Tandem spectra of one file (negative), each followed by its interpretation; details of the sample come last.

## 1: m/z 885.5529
strong (>30%): 241.0120 [C6H10O8P-] 255.2335 [C16H31O2-] 331.2649 [C22H35O2-] 885.5549 [C47H82O13P- (precursor)]
medium (5-30%): 96.9693 [H2O4P-] 97.9618 152.9956 [C3H6O5P-] 272.0747 281.2471 283.2636 [C18H35O2-] 351.7334 847.5673
ID: Lipid: PI 16:0_22:4 (C47H83O13P, [M-H]-).

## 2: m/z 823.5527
strong (>30%): 281.2482 [C18H33O2-] 305.2489 [C20H33O2-] 307.2646 [C20H35O2-] 331.2647 [C22H35O2-]
medium (5-30%): 106.0476 146.9942 [C4H3O6-] 152.9958 [C3H6O5P-] 184.8602 231.0453 383.2993 392.1271 823.5607
ID: Level 3: PG 40:5 | C46H81O10P | [M-H]-.

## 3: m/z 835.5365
strong (>30%): 78.9586 [O3P-] 152.9958 [C3H6O5P-] 241.0116 [C6H10O8P-] 255.2335 [C16H31O2-] 256.2371 281.2489 [C18H33O2-] 282.2523 283.2555
medium (5-30%): 109.8512 223.0011 [C6H8O7P-] 242.0145 243.0161 257.2393 297.0386 [C9H14O9P-] 319.2646 [C21H35O2-] 392.2306 417.2380 418.2475 555.2824 580.2964 581.3035
weak (<5%): 62.0577 72.0722
ID: [M-H]- of PI 16:0_18:1, C43H81O13P (rule-based lipid annotation).

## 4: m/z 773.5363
strong (>30%): 281.2487 [C18H33O2-]
medium (5-30%): 773.5370 [C42H78O10P- (precursor)]
weak (<5%): 152.9959 279.2329 282.2521 283.2644 417.2414 491.2768
ID: PG 18:1_18:1, C42H79O10P, [M-H]-; phosphatidylglycerol (or its isomer BMP) by its class-specific fragments.

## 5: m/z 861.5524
strong (>30%): 241.0120 [C6H10O8P-] 281.2487 [C18H33O2-] 861.5539 [C45H82O13P- (precursor)]
medium (5-30%): 78.9586 [O3P-] 152.9959 [C3H6O5P-] 223.0012 [C6H8O7P-] 417.2416 [C21H38O6P-] 579.2947 [C27H48O11P-]
weak (<5%): 96.9695 259.0234 282.2522 297.0393 [C9H14O9P-] 309.2789 315.0482 597.3055
ID: Level 3: PI 18:1_18:1 | C45H83O13P | [M-H]-. Chain lengths come from the fragments; sn-positions and double-bond positions are open.

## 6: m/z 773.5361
strong (>30%): 281.2490 [C18H33O2-]
medium (5-30%): 152.9961 [C3H6O5P-] 168.0435 713.5660 773.5353 [C42H78O10P- (precursor)]
weak (<5%): 74.0790 78.9588 105.0950 242.0695 279.2318 281.9194 282.2519 283.2641
ID: Head-group and chain ions give phosphatidylglycerol (or its isomer BMP): PG 18:1_18:1, C42H79O10P, [M-H]-.

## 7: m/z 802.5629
strong (>30%): 253.2174 [C16H29O2-] 281.2487 [C18H33O2-]
medium (5-30%): 742.5418 [C41H77NO8P- (loss of C2H4O2)]
weak (<5%): 78.9587 168.0431 224.0688 254.2205 282.2519 478.2917 506.3260 743.5497
ID: PC 16:1_18:1, C42H80NO8P, [M+HCOO]-; phosphatidylcholine by its class-specific fragments. Double-bond positions are not determined.

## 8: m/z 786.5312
strong (>30%): 152.9959 [C3H6O5P-] 281.2487 [C18H33O2-]
medium (5-30%): 78.9587 [O3P-] 417.2414 [C21H38O6P-] 435.2511 [C21H40O7P-] 699.4990 [C39H72O8P- (loss of C3H5NO2)]
weak (<5%): 96.9694 282.2523 295.2644 786.5325 [C42H77NO10P- (precursor)]
ID: Head-group and chain ions give phosphatidylserine: PS 18:1_18:1, C42H78NO10P, [M-H]-.

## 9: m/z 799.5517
strong (>30%): 281.2486 [C18H33O2-] 307.2644 [C20H35O2-]
medium (5-30%): 96.9695 [H2O4P-] 152.9962 [C3H6O5P-] 279.2345 283.2648 [C18H35O2-] 305.2473 309.2842 799.5547 [C44H80O10P- (precursor)]
weak (<5%): 75.9191 78.0155 78.9588 [O3P-] 87.8757 471.7139 478.7049 483.5244 521.4047
ID: PG 18:1_20:2, C44H81O10P, [M-H]-; phosphatidylglycerol (or its isomer BMP) by its class-specific fragments. Chain lengths come from the fragments; sn-positions and double-bond positions are open.

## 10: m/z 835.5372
strong (>30%): 152.9961 [C3H6O5P-] 241.0120 [C6H10O8P-] 253.2175 [C16H29O2-] 283.2643 [C18H35O2-] 835.5382 [C43H80O13P- (precursor)]
medium (5-30%): 78.9586 [O3P-] 223.0015 [C6H8O7P-] 255.2325 [C16H31O2-] 305.2484 [C20H33O2-] 419.2588 [C28H35O3-] 581.3100 [C27H50O11P-] 749.5137
weak (<5%): 70.9938 96.9694 124.9675 259.0231 281.2487 [C18H33O2-] 297.0371 315.0495 329.2482 381.1786 437.2670 681.7239 769.6943
ID: Level 3: PI 16:1_18:0 | C43H81O13P | [M-H]-.

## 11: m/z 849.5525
strong (>30%): 241.0114 [C6H10O8P-] 849.5540 [C44H82O13P- (precursor)]
medium (5-30%): 61.9691 72.0324 78.9589 [O3P-] 89.9795 152.9953 [C3H6O5P-] 174.8571 269.2503 281.2490 [C18H33O2-] 307.2654 [C20H35O2-] 393.3740 [C26H49O2-] 402.2627 473.7971 818.2720
ID: PI 17:0_18:1, C44H83O13P, [M-H]-; phosphatidylinositol by its class-specific fragments.

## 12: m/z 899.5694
strong (>30%): 96.9697 [H2O4P-]
medium (5-30%): 78.9588 [O3P-] 241.0123 [C6H10O8P-] 295.2642 [C19H35O2-] 305.2482 [C20H33O2-] 689.5610 801.5571 899.5670 [C48H84O13P- (precursor)]
weak (<5%): 83.9726 127.9788 281.2496 [C18H33O2-] 471.9023
ID: Likely formula C48H85O13P ([M-H]-, ion C48H84O13P-). Class: Glycerophospholipids. Confidence 0.95.

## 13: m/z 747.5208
strong (>30%): 255.2332 [C16H31O2-] 281.2488 [C18H33O2-]
medium (5-30%): 152.9958 [C3H6O5P-] 253.2175 [C16H29O2-] 747.5209 [C40H76O10P- (precursor)]
weak (<5%): 78.9587 171.0067 282.2523 283.2653 391.2264 465.2630 483.2747 687.5450
ID: Level 3: PG 16:0_18:1 | C40H77O10P | [M-H]-.

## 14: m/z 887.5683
strong (>30%): 241.0119 [C6H10O8P-] 281.2487 [C18H33O2-] 307.2646 [C20H35O2-] 887.5705 [C47H84O13P- (precursor)]
medium (5-30%): 78.9585 [O3P-] 152.9960 [C3H6O5P-] 223.0015 [C6H8O7P-] 283.2632 [C18H35O2-] 305.2489 [C20H33O2-] 417.2408 [C21H38O6P-]
weak (<5%): 69.9012 72.0243 96.9695 [H2O4P-] 255.2333 [C16H31O2-] 259.0202 269.3031 297.0379 [C9H14O9P-] 307.9417 311.0884 579.2960 [C27H48O11P-] 676.9995
ID: PI 38:3, C47H85O13P, [M-H]-; phosphatidylinositol by its class-specific fragments.

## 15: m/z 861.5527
strong (>30%): 241.0120 [C6H10O8P-] 279.2329 [C18H31O2-] 283.2643 [C18H35O2-] 861.5536 [C45H82O13P- (precursor)]
medium (5-30%): 78.9588 [O3P-] 96.9695 [H2O4P-] 152.9959 [C3H6O5P-] 223.0013 [C6H8O7P-] 259.0225 [C6H12O9P-] 281.2485 [C18H33O2-] 297.0381 [C9H14O9P-] 419.2578 581.3120 [C27H50O11P-]
weak (<5%): 255.2325 280.2368 284.2676 307.2635 315.0479 324.1259 404.2719 415.2246 513.7679 577.2828 599.3199 [C27H52O12P-]
ID: Level 3: PI 18:0_18:2 | C45H83O13P | [M-H]-.

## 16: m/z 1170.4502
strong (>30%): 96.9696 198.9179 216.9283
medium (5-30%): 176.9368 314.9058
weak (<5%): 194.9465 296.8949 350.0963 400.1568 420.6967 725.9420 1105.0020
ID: Unassigned.

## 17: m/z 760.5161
strong (>30%): 152.9957 [C3H6O5P-] 253.2172 [C16H29O2-] 283.2645 [C18H35O2-] 419.2572 [C21H40O6P-] 673.4849
medium (5-30%): 78.9587 [O3P-] 255.2331 [C16H31O2-] 281.2491 [C18H33O2-] 389.2095 [C19H34O6P-] 391.2262 [C19H36O6P-] 437.2677 [C21H42O7P-]
weak (<5%): 83.0506 96.9695 171.0067 251.2013 284.2663 318.3704 409.2346 502.8086 624.1642 662.8678 674.4891 701.5636 760.5125 [C40H75NO10P- (precursor)]
ID: phosphatidylserine; PS 16:1_18:0; C40H76NO10P; [M-H]-.

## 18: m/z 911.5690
strong (>30%): 241.0119 [C6H10O8P-] 283.2643 [C18H35O2-] 329.2489 [C22H33O2-] 911.5706 [C49H84O13P- (precursor)]
medium (5-30%): 78.9584 [O3P-] 96.9696 [H2O4P-] 152.9957 [C3H6O5P-] 223.0008 [C6H8O7P-] 285.2589 [C21H33-] 419.2574 [C21H40O6P-] 581.3178
weak (<5%): 87.9320 89.9032 104.9180 108.9657 154.1220 176.9367 259.0220 [C6H12O9P-] 297.0389 [C9H14O9P-] 463.5623 686.9544 804.2885
ID: Level 3: PI 18:0_22:5 | C49H85O13P | [M-H]-. Double-bond positions are not determined.

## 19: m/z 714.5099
strong (>30%): 253.2175 [C16H29O2-] 281.2486 [C18H33O2-]
medium (5-30%): 714.5069 [C39H73NO8P- (precursor)]
weak (<5%): 56.9709 80.0883 80.9893 196.0384 211.0963 231.1860
ID: phosphatidylethanolamine; PE 16:1_18:1; C39H74NO8P; [M-H]-. Chain lengths come from the fragments; sn-positions and double-bond positions are open.

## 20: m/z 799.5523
strong (>30%): 281.2484 [C18H33O2-] 283.2634 [C18H35O2-] 305.2485 [C20H33O2-] 307.2642 [C20H35O2-]
medium (5-30%): 96.9698 [H2O4P-] 152.9958 [C3H6O5P-] 404.8144 435.4207 [C29H55O2-] 487.1954 717.2427 799.5539 [C44H80O10P- (precursor)]
ID: phosphatidylglycerol (or its isomer BMP); PG 38:3; C44H81O10P; [M-H]-.

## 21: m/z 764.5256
strong (>30%): 255.2324 [C16H31O2-] 281.2484 [C18H33O2-] 303.2328 [C20H31O2-] 329.2491 [C22H33O2-]
medium (5-30%): 140.0119 [C2H7NO4P-] 196.0376 [C5H11NO5P-] 279.2328 [C18H31O2-] 305.2496 [C20H33O2-] 764.5276 [C43H75NO8P- (precursor)]
weak (<5%): 78.9585 [O3P-] 86.9538 100.0287 522.9465 546.0294
ID: Level 3: PE 38:5 | C43H76NO8P | [M-H]-. Sum composition; the individual chains are not resolved.

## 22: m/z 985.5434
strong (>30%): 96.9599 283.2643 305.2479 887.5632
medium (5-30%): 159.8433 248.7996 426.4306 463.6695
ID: Not annotated.

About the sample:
Sample origin: Homo sapiens
MS platform: Thermo Q Exactive Orbitrap
Strain: LNCaP AI
Extract: butanol-methanol (1:1)
Material: LNCaP AI cells
Method: negative polarity, reversed-phase C18
Sample: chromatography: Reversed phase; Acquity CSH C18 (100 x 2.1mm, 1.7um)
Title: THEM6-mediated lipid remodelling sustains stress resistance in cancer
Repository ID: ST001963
